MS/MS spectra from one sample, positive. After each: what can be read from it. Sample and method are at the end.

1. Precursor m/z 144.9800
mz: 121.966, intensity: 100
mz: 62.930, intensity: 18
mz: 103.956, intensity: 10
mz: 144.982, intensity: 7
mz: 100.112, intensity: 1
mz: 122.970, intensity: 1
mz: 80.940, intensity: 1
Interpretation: Not annotated. Retention time: 5.9 min.

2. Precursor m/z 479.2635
mz: 123.117, intensity: 100, id: C9H15+
mz: 257.226, intensity: 75, id: C19H29+
mz: 303.232, intensity: 48, id: C20H31O2+
mz: 149.133, intensity: 36, id: C11H17+
mz: 433.259, intensity: 34, id: C25H37O6+ (CH2O2 lost)
mz: 109.101, intensity: 34, id: C8H13+
mz: 135.117, intensity: 25, id: C10H15+
mz: 81.070, intensity: 17, id: C6H9+
mz: 121.101, intensity: 16, id: C9H13+
mz: 133.101, intensity: 15, id: C10H13+
mz: 85.029, intensity: 15
mz: 201.165, intensity: 13, id: C15H21+
mz: 137.133, intensity: 13, id: C10H17+
mz: 161.133, intensity: 11, id: C12H17+
Interpretation: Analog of 7-ethenyl-1,4a,7-trimethyl-3,4,4b,5,6,9,10,10a-octahydro-2H-phenanthrene-1-carboxylic acid (C=CC1(C)C=C2CCC3C(C)(C(=O)O)CCCC3(C)C2CC1); mass difference +176.0321, +C6H8O6. 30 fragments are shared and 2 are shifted. Likely C26H38O8, observed as [M+H]+. Probably a hexuronic acid added (glucuronide); the site is not known. The formula is firmer than the structure. Retention time: 5.1 min.

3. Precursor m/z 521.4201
mz: 101.060, intensity: 100, id: C5H9O2+
mz: 111.044, intensity: 81, id: C6H7O2+
mz: 81.070, intensity: 77, id: C6H9+
mz: 95.086, intensity: 77, id: C7H11+
mz: 69.070, intensity: 72, id: C5H9+
mz: 129.055, intensity: 66, id: C6H9O3+
mz: 83.086, intensity: 58, id: C6H11+
mz: 97.101, intensity: 57, id: C7H13+
mz: 55.055, intensity: 54, id: C4H7+
mz: 109.101, intensity: 47, id: C8H13+
mz: 67.055, intensity: 46, id: C5H7+
mz: 121.101, intensity: 38, id: C9H13+
mz: 57.070, intensity: 38, id: C4H9+
mz: 503.411, intensity: 34, id: C32H55O4+ (H2O lost)
Interpretation: Formula only (level 4): C32H56O5, [M+H]+. Retention time: 5.7 min.

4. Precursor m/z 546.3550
mz: 184.074, intensity: 100, id: C5H15NO4P+
mz: 104.107, intensity: 81, id: C5H14NO+
mz: 86.097, intensity: 18, id: C5H12N+
mz: 546.355, intensity: 14, id: C28H53NO7P+ (precursor)
mz: 125.000, intensity: 6, id: C2H6O4P+
mz: 60.081, intensity: 6, id: C3H10N+
mz: 528.344, intensity: 4, id: C28H51NO6P+ (H2O lost)
mz: 207.999, intensity: 4
mz: 185.077, intensity: 2
mz: 339.291, intensity: 2
mz: 120.966, intensity: 2
Interpretation: lysophosphatidylcholine; LPC 20:3; C28H52NO7P; [M+H]+. Double-bond position and branching are not determined. Retention time: 5.1 min.

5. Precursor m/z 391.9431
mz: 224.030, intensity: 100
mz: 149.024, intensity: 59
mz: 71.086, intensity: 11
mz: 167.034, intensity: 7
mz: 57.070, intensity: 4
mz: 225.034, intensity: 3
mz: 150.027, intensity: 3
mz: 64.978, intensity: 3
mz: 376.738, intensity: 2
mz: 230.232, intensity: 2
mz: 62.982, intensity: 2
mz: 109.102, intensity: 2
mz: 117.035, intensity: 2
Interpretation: Unknown. Retention time: 7.3 min.

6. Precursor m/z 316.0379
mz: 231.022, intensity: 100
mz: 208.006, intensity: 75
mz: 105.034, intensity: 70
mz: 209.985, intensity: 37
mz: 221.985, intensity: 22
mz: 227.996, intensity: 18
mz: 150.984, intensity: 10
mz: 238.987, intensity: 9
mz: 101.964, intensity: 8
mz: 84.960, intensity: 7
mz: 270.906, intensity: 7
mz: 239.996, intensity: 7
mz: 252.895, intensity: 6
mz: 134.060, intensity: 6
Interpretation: Not annotated. Retention time: 7.8 min.

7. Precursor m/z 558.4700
mz: 95.086, intensity: 100, id: C7H11+
mz: 299.257, intensity: 95, id: C18H35O3+
mz: 189.164, intensity: 73, id: C14H21+
mz: 97.101, intensity: 70, id: C7H13+
mz: 109.101, intensity: 62, id: C8H13+
mz: 281.248, intensity: 59, id: C18H33O2+
mz: 83.086, intensity: 59, id: C6H11+
mz: 81.070, intensity: 59, id: C6H9+
mz: 69.070, intensity: 56, id: C5H9+
mz: 207.174, intensity: 51, id: C14H23O+
mz: 133.101, intensity: 51, id: C10H13+
mz: 263.237, intensity: 50, id: C18H31O+
mz: 245.226, intensity: 41, id: C18H29+
mz: 123.117, intensity: 39, id: C9H15+
Interpretation: C32H64NO6+; most likely C32H60O6 as [M+NH4]+. No structure assigned. Class: Fatty Acyls. Retention time: 5.8 min.

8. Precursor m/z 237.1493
mz: 237.148, intensity: 100, id: C14H21O3+ (precursor)
mz: 177.128, intensity: 72, id: C12H17O+ (C2H4O2 lost)
mz: 219.139, intensity: 66, id: C14H19O2+ (H2O lost)
mz: 91.054, intensity: 61, id: C7H7+
mz: 135.081, intensity: 61, id: C9H11O+
mz: 95.086, intensity: 61, id: C7H11+
mz: 81.070, intensity: 55, id: C6H9+
mz: 191.143, intensity: 54, id: C13H19O+ (CH2O2 lost)
mz: 93.070, intensity: 46, id: C7H9+
mz: 201.129, intensity: 44, id: C14H17O+ (2 H2O lost)
mz: 173.132, intensity: 44, id: C13H17+ (CH2O2 + H2O lost)
mz: 107.086, intensity: 43, id: C8H11+
mz: 121.066, intensity: 41, id: C8H9O+
mz: 109.101, intensity: 41, id: C8H13+
Interpretation: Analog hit: parthenolide | C=C1C(=O)OC2C1CCC(C)=CCCC1(C)OC21 | [M+H]+ | delta -12.0000 | -C. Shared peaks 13, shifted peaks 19. That gives C14H20O3 ([M+H]+). Treat the relationship as a lead only. Retention time: 8.6 min.

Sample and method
Organism: Homo sapiens
Instrument: Q Exactive
Preparation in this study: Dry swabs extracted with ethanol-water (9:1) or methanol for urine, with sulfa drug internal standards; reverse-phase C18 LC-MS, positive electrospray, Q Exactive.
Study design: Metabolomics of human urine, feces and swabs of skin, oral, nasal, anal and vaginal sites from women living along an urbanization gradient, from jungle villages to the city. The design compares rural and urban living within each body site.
Clinical group: healthy
Material: urine
Method: C18 positive ESI, Q Exactive
Extract: methanol
Title: Amerindians UrbanizationGradient
Keywords: feces, urine, skin, urban
Accession: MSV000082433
